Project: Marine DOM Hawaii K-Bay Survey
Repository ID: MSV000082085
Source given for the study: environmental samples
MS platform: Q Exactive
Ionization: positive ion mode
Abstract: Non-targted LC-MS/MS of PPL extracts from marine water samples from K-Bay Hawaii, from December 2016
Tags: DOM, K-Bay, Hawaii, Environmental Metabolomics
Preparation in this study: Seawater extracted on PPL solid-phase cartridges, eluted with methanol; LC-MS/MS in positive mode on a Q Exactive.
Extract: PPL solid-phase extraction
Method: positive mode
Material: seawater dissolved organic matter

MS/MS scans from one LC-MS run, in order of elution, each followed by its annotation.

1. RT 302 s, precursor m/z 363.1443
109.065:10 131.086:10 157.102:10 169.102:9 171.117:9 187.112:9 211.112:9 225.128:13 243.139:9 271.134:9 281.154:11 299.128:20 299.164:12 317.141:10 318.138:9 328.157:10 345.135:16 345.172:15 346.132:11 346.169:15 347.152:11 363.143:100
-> Likely formula C19H22O7 ([M+H]+, ion C19H23O7+). Confidence 0.92.
Fragment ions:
  109.065 = C7H9O+
  131.086 = C10H11+
  157.102 = C12H13+
  169.102 = C13H13+
  171.117 = C13H15+
  187.112 = C13H15O+
  211.112 = C15H15O+
  225.128 = C16H17O+
  243.139 = C16H19O2+
  271.134 = C17H19O3+ (C2H4O4 lost)
  299.128 = C18H19O4+ (CH2O2 + H2O lost)
  317.141 = C18H21O5+ (CH2O2 lost)
  345.135 = C19H21O6+ (H2O lost)
  363.143 = C19H23O7+ (precursor)

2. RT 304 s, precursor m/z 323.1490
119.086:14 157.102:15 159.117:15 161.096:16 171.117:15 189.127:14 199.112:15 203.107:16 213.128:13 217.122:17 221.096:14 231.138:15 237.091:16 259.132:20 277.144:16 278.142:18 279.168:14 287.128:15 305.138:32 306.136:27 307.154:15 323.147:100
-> Ion formula C17H23O6+; adduct and structure open. Confidence 0.97.
Fragment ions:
  119.086 = C9H11+
  157.102 = C12H13+
  159.117 = C12H15+
  161.096 = C11H13O+
  171.117 = C13H15+
  189.127 = C13H17O+
  199.112 = C14H15O+
  203.107 = C13H15O2+
  213.128 = C15H17O+
  217.122 = C14H17O2+
  221.096 = C16H13O+
  231.138 = C15H19O2+ (C2H4O4 lost)
  237.091 = C16H13O2+ (CH10O4 lost)
  259.132 = C16H19O3+ (CH2O2 + H2O lost)
  277.144 = C16H21O4+ (CH2O2 lost)
  287.128 = C17H19O4+ (2 H2O lost)
  305.138 = C17H21O5+ (H2O lost)
  323.147 = C17H23O6+ (precursor)

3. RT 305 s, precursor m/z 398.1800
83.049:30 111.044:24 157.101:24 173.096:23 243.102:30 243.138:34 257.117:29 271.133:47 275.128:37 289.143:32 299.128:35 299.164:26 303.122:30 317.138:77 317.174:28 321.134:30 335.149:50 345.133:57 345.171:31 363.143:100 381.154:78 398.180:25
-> Likely formula C19H24O8 ([M+NH4]+, ion C19H28NO8+). Confidence 0.94.
Fragment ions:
  83.049 = C5H7O+
  111.044 = C6H7O2+
  157.101 = C12H13+
  173.096 = C12H13O+
  243.138 = C16H19O2+
  257.117 = C16H17O3+
  271.133 = C17H19O3+
  275.128 = C16H19O4+
  289.143 = C17H21O4+
  299.128 = C18H19O4+ (CH9NO4 lost)
  303.122 = C17H19O5+ (C2H9NO3 lost)
  317.138 = C18H21O5+ (CH7NO3 lost)
  321.134 = C17H21O6+ (C2H7NO2 lost)
  335.149 = C18H23O6+ (CH5NO2 lost)
  345.133 = C19H21O6+ (2 H2O + NH3 lost)
  363.143 = C19H23O7+ (H2O + NH3 lost)
  381.154 = C19H25O8+ (NH3 lost)
  398.180 = C19H28NO8+ (precursor)

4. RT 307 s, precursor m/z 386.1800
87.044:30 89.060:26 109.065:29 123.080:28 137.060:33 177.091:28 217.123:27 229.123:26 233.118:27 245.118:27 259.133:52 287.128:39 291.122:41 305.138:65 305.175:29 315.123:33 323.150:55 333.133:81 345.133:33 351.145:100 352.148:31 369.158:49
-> Likely formula C18H24O8 ([M+NH4]+, ion C18H28NO8+). Confidence 0.95.
Fragment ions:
  87.044 = C4H7O2+
  89.060 = C4H9O2+
  109.065 = C7H9O+
  123.080 = C8H11O+
  137.060 = C8H9O2+
  177.091 = C11H13O2+
  217.123 = C14H17O2+
  229.123 = C15H17O2+
  233.118 = C14H17O3+
  245.118 = C15H17O3+
  259.133 = C16H19O3+
  287.128 = C17H19O4+ (CH9NO4 lost)
  291.122 = C16H19O5+ (C2H9NO3 lost)
  305.138 = C17H21O5+ (CH7NO3 lost)
  315.123 = C18H19O5+ (H9NO3 lost)
  323.150 = C17H23O6+ (CH5NO2 lost)
  333.133 = C18H21O6+ (2 H2O + NH3 lost)
  351.145 = C18H23O7+ (H2O + NH3 lost)

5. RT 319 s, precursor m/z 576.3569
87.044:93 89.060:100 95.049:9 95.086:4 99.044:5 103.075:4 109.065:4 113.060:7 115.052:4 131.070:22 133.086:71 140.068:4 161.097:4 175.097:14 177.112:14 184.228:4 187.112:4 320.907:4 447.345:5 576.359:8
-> Likely formula C25H50O13 ([M+NH4]+, ion C25H54NO13+). Confidence 0.96.
Candidates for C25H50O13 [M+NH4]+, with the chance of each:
  0.05 COCCOCCOCCOCCOCCOCCOCCOCCOCCOCCOCCC(=O)OC
  0.05 OCCOCCOCCOCCOCCOCCOCCOCCOCCOCCOCCOCC1CO1
  0.05 CCOC(=O)CCOCCOCCOCCOCCOCCOCCOCCOCCOCCOCCO
  0.03 COCCOCCOCCOCCOCCOCCOCCOCCOCCOCCOCCOC(C)=O
  0.82 something else
Fragment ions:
  87.044 = C4H7O2+
  89.060 = C4H9O2+
  95.049 = C6H7O+
  99.044 = C5H7O2+
  103.075 = C5H11O2+
  113.060 = C6H9O2+
  131.070 = C6H11O3+
  133.086 = C6H13O3+
  175.097 = C8H15O4+
  177.112 = C8H17O4+
  187.112 = C13H15O+
  576.359 = C25H54NO13+ (precursor)

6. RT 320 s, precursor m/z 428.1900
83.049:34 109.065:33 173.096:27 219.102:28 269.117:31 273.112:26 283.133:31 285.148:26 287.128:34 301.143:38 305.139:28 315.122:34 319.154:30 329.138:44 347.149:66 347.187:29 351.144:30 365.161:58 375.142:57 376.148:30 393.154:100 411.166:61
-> Likely formula C20H26O9 ([M+NH4]+, ion C20H30NO9+). Confidence 0.94.
Fragment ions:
  83.049 = C5H7O+
  109.065 = C7H9O+
  173.096 = C12H13O+
  219.102 = C13H15O3+
  269.117 = C17H17O3+
  283.133 = C18H19O3+
  285.148 = C18H21O3+
  287.128 = C17H19O4+
  301.143 = C18H21O4+
  305.139 = C17H21O5+
  315.122 = C18H19O5+
  319.154 = C18H23O5+
  329.138 = C19H21O5+ (CH9NO4 lost)
  347.149 = C19H23O6+ (CH7NO3 lost)
  351.144 = C18H23O7+ (C2H7NO2 lost)
  365.161 = C19H25O7+ (CH5NO2 lost)
  375.142 = C20H23O7+ (2 H2O + NH3 lost)
  393.154 = C20H25O8+ (H2O + NH3 lost)
  411.166 = C20H27O9+ (NH3 lost)

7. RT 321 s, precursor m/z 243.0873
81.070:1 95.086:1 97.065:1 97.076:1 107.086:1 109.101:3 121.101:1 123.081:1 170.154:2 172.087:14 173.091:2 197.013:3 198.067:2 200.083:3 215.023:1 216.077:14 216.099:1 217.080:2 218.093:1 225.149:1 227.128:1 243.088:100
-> Level 3: C12H10N4O2 | [M+H]+ | lumichrome or isomer | Cc1cc2nc3[nH]c(=O)[nH]c(=O)c3nc2cc1C.
Fragment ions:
  172.087 = C10H10N3+ (C2HNO2 lost)
  198.067 = C11H8N3O+ (CH3NO lost)
  200.083 = C11H10N3O+ (HNCO lost)
  216.077 = C11H10N3O2+ (HCN lost)
  243.088 = C12H11N4O2+ (precursor)

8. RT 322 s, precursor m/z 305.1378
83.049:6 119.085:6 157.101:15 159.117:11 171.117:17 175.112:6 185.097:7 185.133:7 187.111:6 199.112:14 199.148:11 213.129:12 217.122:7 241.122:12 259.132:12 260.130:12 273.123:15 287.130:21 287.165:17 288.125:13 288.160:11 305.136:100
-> Ion formula C17H21O5+; adduct and structure open. Confidence 0.99. Co-elutes with 6, which gives this ion as a fragment: possibly formed in the source.
Fragment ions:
  83.049 = C5H7O+
  119.085 = C9H11+
  157.101 = C12H13+
  159.117 = C12H15+
  171.117 = C13H15+
  175.112 = C12H15O+
  185.097 = C13H13O+
  185.133 = C14H17+
  187.111 = C13H15O+
  199.112 = C14H15O+
  199.148 = C15H19+
  213.129 = C15H17O+ (C2H4O4 lost)
  217.122 = C14H17O2+ (C3H4O3 lost)
  241.122 = C16H17O2+ (CH2O2 + H2O lost)
  259.132 = C16H19O3+ (CH2O2 lost)
  287.130 = C17H19O4+ (H2O lost)
  305.136 = C17H21O5+ (precursor)

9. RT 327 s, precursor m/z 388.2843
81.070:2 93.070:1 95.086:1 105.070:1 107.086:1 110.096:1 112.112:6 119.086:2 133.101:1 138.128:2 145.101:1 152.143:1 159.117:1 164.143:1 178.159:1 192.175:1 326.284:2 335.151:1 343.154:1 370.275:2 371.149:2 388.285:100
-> Likely formula C24H37NO3 ([M+H]+, ion C24H38NO3+). Confidence 0.83.
Fragment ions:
  81.070 = C6H9+
  93.070 = C7H9+
  95.086 = C7H11+
  105.070 = C8H9+
  107.086 = C8H11+
  110.096 = C7H12N+
  112.112 = C7H14N+
  119.086 = C9H11+
  133.101 = C10H13+
  138.128 = C9H16N+
  145.101 = C11H13+
  152.143 = C10H18N+
  159.117 = C12H15+
  164.143 = C11H18N+
  178.159 = C12H20N+
  192.175 = C13H22N+
  326.284 = C23H36N+ (CH2O3 lost)
  370.275 = C24H36NO2+ (H2O lost)
  388.285 = C24H38NO3+ (precursor)

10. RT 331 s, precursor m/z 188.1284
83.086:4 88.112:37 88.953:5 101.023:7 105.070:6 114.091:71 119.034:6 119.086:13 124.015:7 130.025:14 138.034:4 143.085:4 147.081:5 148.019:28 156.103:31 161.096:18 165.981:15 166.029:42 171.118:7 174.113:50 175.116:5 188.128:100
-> Likely formula C9H17NO3 ([M+H]+, ion C9H18NO3+). Confidence 0.98.
Fragment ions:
  83.086 = C6H11+
  88.112 = C5H14N+
  101.023 = C4H5O3+ (C5H13N lost)
  105.070 = C8H9+ (CH9NO3 lost)
  114.091 = C6H12NO+ (C3H6O2 lost)
  156.103 = C8H14NO2+ (CH4O lost)
  174.113 = C8H16NO3+ (CH2 lost)
  188.128 = C9H18NO3+ (precursor)

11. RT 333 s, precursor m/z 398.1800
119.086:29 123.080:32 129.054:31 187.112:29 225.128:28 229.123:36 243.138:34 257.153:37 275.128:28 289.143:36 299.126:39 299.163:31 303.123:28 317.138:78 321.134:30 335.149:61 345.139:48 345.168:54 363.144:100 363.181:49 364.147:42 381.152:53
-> Likely formula C19H24O8 ([M+NH4]+, ion C19H28NO8+). Confidence 0.93.
Fragment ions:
  119.086 = C9H11+
  123.080 = C8H11O+
  129.054 = C6H9O3+
  187.112 = C13H15O+
  225.128 = C16H17O+
  229.123 = C15H17O2+
  243.138 = C16H19O2+
  257.153 = C17H21O2+
  275.128 = C16H19O4+
  289.143 = C17H21O4+
  299.126 = C18H19O4+ (CH9NO4 lost)
  303.123 = C17H19O5+ (C2H9NO3 lost)
  317.138 = C18H21O5+ (CH7NO3 lost)
  321.134 = C17H21O6+ (C2H7NO2 lost)
  335.149 = C18H23O6+ (CH5NO2 lost)
  363.144 = C19H23O7+ (H2O + NH3 lost)

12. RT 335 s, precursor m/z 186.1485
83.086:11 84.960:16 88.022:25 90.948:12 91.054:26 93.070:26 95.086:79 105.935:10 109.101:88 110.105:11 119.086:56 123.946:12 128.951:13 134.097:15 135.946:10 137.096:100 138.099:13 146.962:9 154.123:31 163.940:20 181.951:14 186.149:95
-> Likely formula C10H19NO2 ([M+H]+, ion C10H20NO2+). Confidence 0.93.
Candidates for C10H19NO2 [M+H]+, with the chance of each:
  0.47 methyl 2-[1-(aminomethyl)cyclohexyl]acetate, COC(=O)CC1(CN)CCCCC1
  0.53 something else
Fragment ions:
  83.086 = C6H11+
  91.054 = C7H7+ (C3H13NO2 lost)
  93.070 = C7H9+ (C3H11NO2 lost)
  95.086 = C7H11+ (C3H9NO2 lost)
  109.101 = C8H13+ (C2H7NO2 lost)
  119.086 = C9H11+ (CH9NO2 lost)
  134.097 = C9H12N+ (CH8O2 lost)
  137.096 = C9H13O+ (CH7NO lost)
  154.123 = C9H16NO+ (CH4O lost)
  186.149 = C10H20NO2+ (precursor)
